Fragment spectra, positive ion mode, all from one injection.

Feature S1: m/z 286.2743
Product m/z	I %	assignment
57.0701	13	C4H9+
58.0653	6	C3H8N+
70.0652	5	C4H8N+
71.0855	5	C5H11+
86.0600	22	C4H8NO+
100.0756	29	C5H10NO+
268.2632	100	C17H34NO+ (H2O lost)
286.2741	35	C17H36NO2+ (precursor)
Interpretation: C17H36NO2+; most likely C17H35NO2 as [M+H]+. No structure assigned. Estimated probability 0.90. Observed at 6.2 min.

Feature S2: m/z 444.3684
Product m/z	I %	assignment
60.0809	12	C3H10N+
85.0284	100	C4H5O2+
444.3694	56	C25H50NO5+ (precursor)
Interpretation: Fragments are those of a acylcarnitine. Mass fits CAR 18:0;O, C25H49NO5, as [M+H]+. Only the carbons, unsaturation and extra oxygens of the chain are known. Observed at 6.2 min.

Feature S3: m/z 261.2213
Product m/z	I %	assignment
67.0542	35	C5H7+
79.0541	27	C6H7+
81.0698	36	C6H9+
91.0541	22	C7H7+
93.0699	34	C7H9+
95.0855	26	C7H11+
121.1011	39	C9H13+
135.1166	22	C10H15+
243.2103	30	C18H27+ (H2O lost)
261.2208	100	C18H29O+ (precursor)
Interpretation: Composition C18H29O+; not identified further. Estimated probability 1.00. Observed at 6.3 min.

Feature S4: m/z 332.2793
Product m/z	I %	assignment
67.0542	73	C5H7+
69.0699	26	C5H9+
81.0698	100	C6H9+
93.0694	29	C7H9+
95.0853	71	C7H11+
109.1012	45	C8H13+
123.1167	32	C9H15+
261.2213	24	C18H29O+ (H9NO3 lost)
279.2312	67	C18H31O2+ (2 H2O + NH3 lost)
288.1520	30
Interpretation: C18H38NO4+; most likely C18H34O4 as [M+NH4]+. No structure assigned. Likely class: Fatty Acyls. Estimated probability 0.97. Observed at 6.3 min.

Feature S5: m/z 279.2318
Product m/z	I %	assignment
67.0543	87	C5H7+
69.0699	23	C5H9+
79.0542	23	C6H7+
81.0699	100	C6H9+
93.0699	22	C7H9+
95.0855	87	C7H11+
109.1012	41	C8H13+
121.1012	19	C9H13+
261.2214	22	C18H29O+ (H2O lost)
279.2317	68	C18H31O2+ (precursor)
Interpretation: Composition C18H31O2+; not identified further. Likely class: Fatty Acyls. Estimated probability 1.00. Co-elutes with S4, which gives this ion as a fragment: possibly formed in the source. Observed at 6.3 min.

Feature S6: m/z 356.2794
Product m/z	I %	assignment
60.0446	20	C2H6NO+
67.0543	19	C5H7+
69.0699	6	C5H9+
81.0699	23	C6H9+
93.0699	6	C7H9+
95.0856	19	C7H11+
109.1011	9	C8H13+
296.2589	6	C18H34NO2+ (C2H4O2 lost)
314.2682	11	C18H36NO3+ (C2H2O lost)
356.2791	100	C20H38NO4+ (precursor)
Interpretation: Composition C20H38NO4+; not identified further. Estimated probability 1.00. Observed at 6.3 min.

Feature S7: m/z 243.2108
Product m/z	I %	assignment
67.0543	16	C5H7+
91.0542	17	C7H7+
95.0855	14	C7H11+
121.1011	17	C9H13+
131.0855	19	C10H11+
133.1012	16	C10H13+
145.1013	17	C11H13+ (C7H14 lost)
147.1169	23	C11H15+ (C7H12 lost)
161.1324	25	C12H17+ (C6H10 lost)
243.2107	100	C18H27+ (precursor)
Interpretation: Composition C18H27+; not identified further. Estimated probability 1.00. Observed at 6.3 min.

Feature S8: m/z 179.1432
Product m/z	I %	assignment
67.0544	26	C5H7+
81.0699	83	C6H9+ (C6H10O lost)
91.0542	19	C7H7+ (C5H12O lost)
93.0697	19	C7H9+ (C5H10O lost)
95.0855	49	C7H11+ (C5H8O lost)
105.0700	24	C8H9+ (C4H10O lost)
119.0854	35	C9H11+ (C3H8O lost)
135.1170	20	C10H15+ (C2H4O lost)
161.1324	66	C12H17+ (H2O lost)
179.1429	100	C12H19O+ (precursor)
Interpretation: Level 3: related to the [M+H-2H2O]+ ion of 12-Hydroxy lauric acid, O=C(O)CCCCCCCCCCCO, with -H2 (-2.0157 Da). Ion formula C12H19O+. The link is tentative. Observed at 6.3 min.

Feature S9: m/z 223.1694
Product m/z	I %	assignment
67.0543	50	C5H7+
79.0542	14	C6H7+
81.0699	83	C6H9+
93.0698	22	C7H9+
95.0855	100	C7H11+
107.0855	19	C8H11+
109.1013	39	C8H13+
121.1012	16	C9H13+
187.1483	11	C14H19+ (2 H2O lost)
223.1690	32	C14H23O2+ (precursor)
Interpretation: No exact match. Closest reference: FA 17:2;O ([M+H-H2O]+ 265.2162), shifted by -42.0470 (-C3H6). Ion formula C14H23O2+. The link is tentative. Observed at 6.3 min.

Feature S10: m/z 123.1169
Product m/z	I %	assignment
55.0545	8	C4H7+ (C5H8 lost)
67.0543	35	C5H7+ (C4H8 lost)
79.0543	11	C6H7+ (C3H8 lost)
81.0699	100	C6H9+ (C3H6 lost)
95.0854	7	C7H11+ (C2H4 lost)
123.1168	21	C9H15+ (precursor)
Interpretation: Composition C9H15+; not identified further. May be an in-source fragment. Estimated probability 1.00. May be an in-source fragment of S4. Observed at 6.3 min.

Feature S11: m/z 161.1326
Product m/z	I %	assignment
67.0542	12	C5H7+ (C7H10 lost)
79.0542	10	C6H7+ (C6H10 lost)
81.0700	22	C6H9+ (C6H8 lost)
91.0543	36	C7H7+ (C5H10 lost)
93.0699	17	C7H9+ (C5H8 lost)
95.0855	7	C7H11+ (C5H6 lost)
105.0699	49	C8H9+ (C4H8 lost)
119.0856	64	C9H11+ (C3H6 lost)
133.1013	45	C10H13+ (C2H4 lost)
161.1326	100	C12H17+ (precursor)
Interpretation: Composition C12H17+; not identified further. Estimated probability 0.99. Observed at 6.3 min.

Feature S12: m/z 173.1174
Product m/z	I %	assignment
55.0545	13	C4H7+
59.0493	6	C3H7O+
67.0543	100	C5H7+
81.0697	15	C6H9+ (C3H8O3 lost)
83.0854	9	C6H11+ (C3H6O3 lost)
91.0542	6	C7H7+ (C2H10O3 lost)
95.0855	6	C7H11+ (C2H6O3 lost)
109.1012	78	C8H13+ (CH2O2 + H2O lost)
131.0854	7
173.1172	8	C9H17O3+ (precursor)
Interpretation: Composition C9H17O3+; not identified further. Estimated probability 1.00. Observed at 6.3 min.

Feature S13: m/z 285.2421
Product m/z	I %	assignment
55.0545	81	C4H7+
67.0543	61	C5H7+
69.0699	95	C5H9+
81.0698	100	C6H9+
83.0855	58	C6H11+
93.0699	40	C7H9+
95.0855	79	C7H11+
97.1011	60	C7H13+
121.1011	41	C9H13+
217.1947	41	C16H25+ (CH8O3 lost)
Interpretation: Composition C17H33O3+; not identified further. Likely class: Fatty Acyls. Estimated probability 1.00. Observed at 6.3 min.

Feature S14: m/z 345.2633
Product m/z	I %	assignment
55.0545	38	C4H7+
67.0543	46	C5H7+
69.0699	55	C5H9+
79.0543	42	C6H7+
81.0698	68	C6H9+
93.0699	49	C7H9+
95.0855	53	C7H11+
121.1012	47	C9H13+
277.2159	100
295.2264	75
Interpretation: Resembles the [M+H]+ spectrum of FA 18:1;O2 (m/z 315.2530); the precursor differs by +CH2O. So [M+H]+ of C19H36O5. The scaffold is a hypothesis. Observed at 6.3 min.

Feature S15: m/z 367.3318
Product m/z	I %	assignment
55.0545	11	C4H7+
67.0543	9	C5H7+
69.0698	6	C5H9+
72.0807	79	C4H10N+
81.0699	10	C6H9+
93.0696	4	C7H9+
95.0855	9	C7H11+
109.1010	5	C8H13+
350.3048	36	C22H40NO2+ (NH3 lost)
367.3312	100	C22H43N2O2+ (precursor)
Interpretation: C22H43N2O2+; most likely C22H42N2O2 as [M+H]+. No structure assigned. Estimated probability 0.93. Observed at 6.3 min.

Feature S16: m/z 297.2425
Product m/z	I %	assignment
55.0544	22	C4H7+
67.0543	68	C5H7+
69.0699	30	C5H9+
79.0542	22	C6H7+
81.0698	100	C6H9+
93.0698	23	C7H9+
95.0854	91	C7H11+
109.1011	48	C8H13+
279.2315	71	C18H31O2+ (H2O lost)
297.2420	22	C18H33O3+ (precursor)
Interpretation: Composition C18H33O3+; not identified further. Estimated probability 1.00. Observed at 6.4 min.

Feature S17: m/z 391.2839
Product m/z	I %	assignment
81.0697	23	C6H9+
93.0698	20	C7H9+
105.0699	20	C8H9+
107.0855	21	C8H11+
145.1012	77	C11H13+
149.1325	22	C11H17+
309.2572	100	C23H33+ (CH6O4 lost)
337.2525	23	C24H33O+ (3 H2O lost)
355.2625	71	C24H35O2+ (2 H2O lost)
373.2733	52	C24H37O3+ (H2O lost)
Interpretation: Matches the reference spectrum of 12-Ketolithocholic acid. Formula C24H38O4, ion [M+H]+, structure CC(CCC(=O)O)C1CCC2C3CCC4CC(O)CCC4(C)C3CC(=O)C12C. Belongs to Lipids and lipid-like molecules > Steroids and steroid derivatives. Observed at 6.4 min.

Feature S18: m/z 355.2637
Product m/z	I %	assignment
67.0543	16	C5H7+
81.0699	16	C6H9+
93.0698	15	C7H9+
95.0855	19	C7H11+
105.0699	16	C8H9+
107.0854	14	C8H11+
145.1012	83	C11H13+
149.1327	27	C11H17+
309.2574	80	C23H33+ (CH2O2 lost)
355.2625	100	C24H35O2+ (precursor)
Interpretation: Composition C24H35O2+; not identified further. Likely class: Steroids and steroid derivatives. May be an in-source fragment. Estimated probability 1.00. Observed at 6.4 min.

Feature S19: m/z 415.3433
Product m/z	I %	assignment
67.0543	9	C5H7+
72.0808	34	C4H10N+
79.0542	10	C6H7+
81.0698	7	C6H9+
91.0541	10	C7H7+
93.0698	8	C7H9+
97.0762	7	C5H9N2+
114.1026	16	C5H12N3+
119.0855	9	C9H11+
415.3423	100	C25H43N4O+ (precursor)
Interpretation: C25H43N4O+; most likely C25H42N4O as [M+H]+. No structure assigned. Estimated probability 0.89. Observed at 6.4 min.

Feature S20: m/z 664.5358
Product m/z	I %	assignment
67.0543	45	C5H7+
69.0699	20	C5H9+
81.0698	69	C6H9+
95.0855	64	C7H11+
109.1012	37	C8H13+
123.1171	20	C9H15+
261.2218	19	C18H29O+
279.2317	94	C18H31O2+
297.2424	100	C18H33O3+
315.2531	24	C18H35O4+
Interpretation: C36H74NO9+; most likely C36H70O9 as [M+NH4]+. No structure assigned. Likely class: Fatty Acyls. Estimated probability 0.96. Observed at 6.5 min.

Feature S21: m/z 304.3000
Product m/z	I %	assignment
58.0654	29	C3H8N+
91.0542	100	C7H7+
113.0597	6
212.2374	19	C14H30N+ (C7H8 lost)
304.2999	80	C21H38N+ (precursor)
Interpretation: Benzododecinium, CCCCCCCCCCCC[N+](C)(C)Cc1ccccc1 or a close isomer (C21H38N, [M]+). Likely class: Benzene and substituted derivatives. Estimated probability 0.97. Observed at 6.5 min.
Ranked candidates for C21H38N [M]+: Benzododecinium, CCCCCCCCCCCC[N+](C)(C)Cc1ccccc1: 0.97 | not listed: 0.03

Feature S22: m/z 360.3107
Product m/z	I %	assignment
57.0701	17	C4H9+
62.0601	11
70.0651	34
71.0857	14	C5H11+
81.0700	12	C6H9+
88.0756	47
95.0857	11	C7H11+
102.0911	20
142.1202	9
298.3105	100	C19H40NO+ (CH2O3 lost)
Interpretation: Composition C20H42NO4+; not identified further. Estimated probability 0.98. Observed at 6.6 min.

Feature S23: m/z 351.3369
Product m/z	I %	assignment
55.0544	9
67.0544	15
69.0699	8
72.0808	96	C4H10N+
79.0539	7
81.0699	20	C6H9+
91.0542	7
95.0855	14	C7H11+
334.3104	40	C22H40NO+ (NH3 lost)
351.3364	100	C22H43N2O+ (precursor)
Interpretation: Tentative: FA 18:2 amide of putrescine (C22H42N2O, [M+H]+). Double-bond position and branching are not determined. Belongs to N-acyl amide. Observed at 6.6 min.

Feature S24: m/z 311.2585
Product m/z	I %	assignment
55.0545	21	C4H7+
67.0543	66	C5H7+
69.0700	22	C5H9+
79.0542	26	C6H7+
81.0699	98	C6H9+
93.0699	33	C7H9+
95.0854	100	C7H11+
109.1011	39	C8H13+
121.1012	25	C9H13+
311.2578	18	C19H35O3+ (precursor)
Interpretation: Composition C19H35O3+; not identified further. Likely class: Fatty Acyls. Estimated probability 1.00. Observed at 6.6 min.

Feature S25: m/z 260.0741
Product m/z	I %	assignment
115.0541	6	C9H7+
159.0261	16	C10H7S+
167.0724	5
183.0678	6
194.0600	12	C13H8NO+ (CH6OS lost)
195.0678	15	C13H9NO+•
200.0531	10	C12H10NS+ (C2H4O2 lost)
228.0473	100	C13H10NOS+ (CH4O lost)
245.0493	16	C13H11NO2S+•
260.0732	35	C14H14NO2S+ (precursor)
Interpretation: C14H14NO2S+; most likely C14H13NO2S as [M+H]+. No structure assigned. Estimated probability 0.84. Observed at 6.6 min.
Ranked candidates for C14H13NO2S [M+H]+: COC(=O)C1=CSC(C)c2c1[nH]c1ccccc21: 0.12 | not listed: 0.88

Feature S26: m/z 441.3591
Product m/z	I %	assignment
67.0543	11	C5H7+
70.0652	11	C4H8N+
72.0807	33	C4H10N+
79.0542	11	C6H7+
81.0698	8	C6H9+
91.0542	12	C7H7+
93.0698	10	C7H9+
114.1025	18	C5H12N3+
115.0866	12	C5H11N2O+
441.3583	100	C27H45N4O+ (precursor)
Interpretation: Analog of FA 22:6 amide of arginine; mass difference -43.9898, -CO2. So [M+H]+ of C27H44N4O. Most simply a carboxyl group missing, position undetermined. The link is tentative. Observed at 6.6 min.

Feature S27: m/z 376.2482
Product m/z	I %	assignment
69.0699	30	C5H9+
95.0851	5	C7H11+
96.0443	9	C5H6NO+
128.1071	14	C7H14NO+
133.0644	5	C9H9O+
170.1174	6	C9H16NO2+
252.1229	100	C13H18NO4+
308.1853	36	C17H26NO4+ (C5H8 lost)
320.1835	13
376.2488	12	C22H34NO4+ (precursor)
Interpretation: Composition C22H34NO4+; not identified further. Estimated probability 0.97. Observed at 6.7 min.

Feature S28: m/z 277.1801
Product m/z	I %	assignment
55.0180	9	C3H3O+
79.0543	10	C6H7+
81.0698	45	C6H9+
93.0697	8	C7H9+
109.0649	13	C7H9O+
111.0441	15	C6H7O2+
137.0597	100	C8H9O2+
157.0494	21
231.1740	7	C16H23O+ (CH2O2 lost)
277.1798	15	C17H25O3+ (precursor)
Interpretation: Composition C17H25O3+; not identified further. Estimated probability 1.00. Observed at 6.7 min.

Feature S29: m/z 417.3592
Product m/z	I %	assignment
67.0543	14	C5H7+
70.0651	8	C4H8N+
72.0808	32	C4H10N+
79.0542	10	C6H7+
81.0699	9	C6H9+
91.0542	10	C7H7+
93.0697	9	C7H9+
105.0698	8	C8H9+
114.1025	19	C5H12N3+
417.3582	100	C25H45N4O+ (precursor)
Interpretation: C25H45N4O+; most likely C25H44N4O as [M+H]+. No structure assigned. Estimated probability 0.76. Observed at 6.7 min.

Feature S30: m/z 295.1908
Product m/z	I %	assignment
55.0544	9	C4H7+
67.0543	8	C5H7+
79.0541	10	C6H7+
81.0698	33	C6H9+
95.0855	10	C7H11+
109.0649	14	C7H9O+
111.0439	13	C6H7O2+
137.0597	100	C8H9O2+
249.1850	11	C16H25O2+ (CH2O2 lost)
277.1797	53	C17H25O3+ (H2O lost)
Interpretation: C17H27O4+; most likely C17H26O4 as [M+H]+. No structure assigned. Estimated probability 0.91. Observed at 6.7 min.

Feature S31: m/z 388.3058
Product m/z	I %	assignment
58.0653	44	C3H8N+
62.0602	25	C2H8NO+
67.0543	21	C5H7+
81.0698	19	C6H9+
86.0599	92	C4H8NO+
88.0756	20	C4H10NO+
105.0698	19	C8H9+
132.0654	83	C5H10NO3+
370.2957	19	C21H40NO4+ (H2O lost)
388.3048	100	C21H42NO5+ (precursor)
Interpretation: Ion formula probably C21H42NO5+. Estimated probability 0.59. Observed at 6.7 min.
Ranked candidates for C21H41NO5 [M+H]+: Mycestericin F, CCCCCCC(=O)CCCCCCCCCCC(O)C(N)(CO)C(=O)O: 0.17 | not listed: 0.83

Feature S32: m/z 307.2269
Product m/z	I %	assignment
67.0543	85	C5H7+
79.0543	71	C6H7+
81.0699	100	C6H9+
91.0541	62	C7H7+
93.0698	63	C7H9+
95.0855	54	C7H11+
105.0698	59	C8H9+
119.0855	40	C9H11+
123.0804	46	C8H11O+
307.2271	71	C19H31O3+ (precursor)
Interpretation: C19H31O3+; most likely C19H30O3 as [M+H]+. No structure assigned. Estimated probability 0.70. Observed at 6.7 min.

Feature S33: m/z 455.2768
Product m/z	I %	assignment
55.0545	10	C4H7+
57.0337	15	C3H5O+
69.0699	15	C5H9+
81.0699	11	C6H9+
95.0856	11	C7H11+
97.1013	9	C7H13+
98.9841	97	H4O4P+
155.0104	100	C3H8O5P+
173.0211	14	C3H10O6P+
229.0470	20	C6H14O7P+
Interpretation: Composition C21H44O8P+; not identified further. Likely class: Glycerophospholipids. Estimated probability 0.98. Observed at 6.7 min.

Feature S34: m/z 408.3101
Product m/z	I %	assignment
81.0698	14	C6H9+
105.0699	12	C8H9+
107.0856	15	C8H11+
145.1011	12	C11H13+
147.1169	12	C11H15+
159.1169	12	C12H15+
337.2521	39	C24H33O+ (H9NO3 lost)
355.2624	100	C24H35O2+ (2 H2O + NH3 lost)
373.2729	50	C24H37O3+ (H2O + NH3 lost)
408.3063	19	C24H42NO4+ (precursor)
Interpretation: Composition C24H42NO4+; not identified further. Likely class: Steroids and steroid derivatives. Estimated probability 1.00. Observed at 6.7 min.

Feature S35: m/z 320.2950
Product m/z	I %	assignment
81.0697	2	C6H9+
93.0571	6	C6H7N+•
94.0650	4	C6H8N+
95.0855	3	C7H11+
137.0828	2
219.2094	2
276.2381	2
276.2682	36	C19H34N+ (C2H4O lost)
279.0926	10
320.2942	100	C21H38NO+ (precursor)
Interpretation: Composition C21H38NO+; not identified further. Estimated probability 0.91. Observed at 6.7 min.
Ranked candidates for C21H37NO [M+H]+: CC(=O)C1C2CCCCCCCC3CCCCCCC(C32)N1C: 0.07 | 2-[(9Z,12Z)-octadeca-9,12-dienyl]-4,5-dihydro-1,3-oxazole, CCCCCC=CCC=CCCCCCCCCC1=NCCO1: 0.03 | not listed: 0.90

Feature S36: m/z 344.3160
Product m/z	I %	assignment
62.0602	14	C2H8NO+
67.0543	13	C5H7+
79.0542	16	C6H7+
81.0698	16	C6H9+
91.0543	24	C7H7+
93.0698	17	C7H9+
105.0699	16	C8H9+
131.0856	16	C10H11+
284.2947	100	C18H38NO+ (C2H4O2 lost)
344.3160	67	C20H42NO3+ (precursor)
Interpretation: C20H42NO3+; most likely C20H41NO3 as [M+H]+. No structure assigned. Estimated probability 0.99. Observed at 6.7 min.

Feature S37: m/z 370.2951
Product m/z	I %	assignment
55.0545	17	C4H7+
67.0543	29	C5H7+
70.0651	67	C4H8N+
79.0543	18	C6H7+
81.0699	29	C6H9+
82.0651	59	C5H8N+
95.0856	19	C7H11+
116.0706	54	C5H10NO2+
322.2736	54	C20H36NO2+ (CH4O2 lost)
352.2838	100	C21H38NO3+ (H2O lost)
Interpretation: Composition C21H40NO4+; not identified further. Estimated probability 1.00. Observed at 6.8 min.

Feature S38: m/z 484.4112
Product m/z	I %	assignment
55.0544	7	C4H7+
72.0808	23	C4H10N+
84.0807	100	C5H10N+
98.9841	6
130.0863	7	C6H12NO2+
299.2578	9	C18H35O3+
312.2611	6
313.2740	6	C19H37O3+
385.3414	16	C22H45N2O3+ (C5H9NO lost)
484.4123	39	C27H54N3O4+ (precursor)
Interpretation: C27H54N3O4+; most likely C27H53N3O4 as [M+H]+. No structure assigned. Likely class: Carboxylic acids and derivatives. Estimated probability 0.96. Observed at 6.8 min.

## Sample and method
Sample origin: Mus musculus
MS platform: Q Exactive
Strain: C57BL/6J
Material: feces
Method: Q Exactive
Title: Hyperglycemic Gut Antibiotic Resilience
Repository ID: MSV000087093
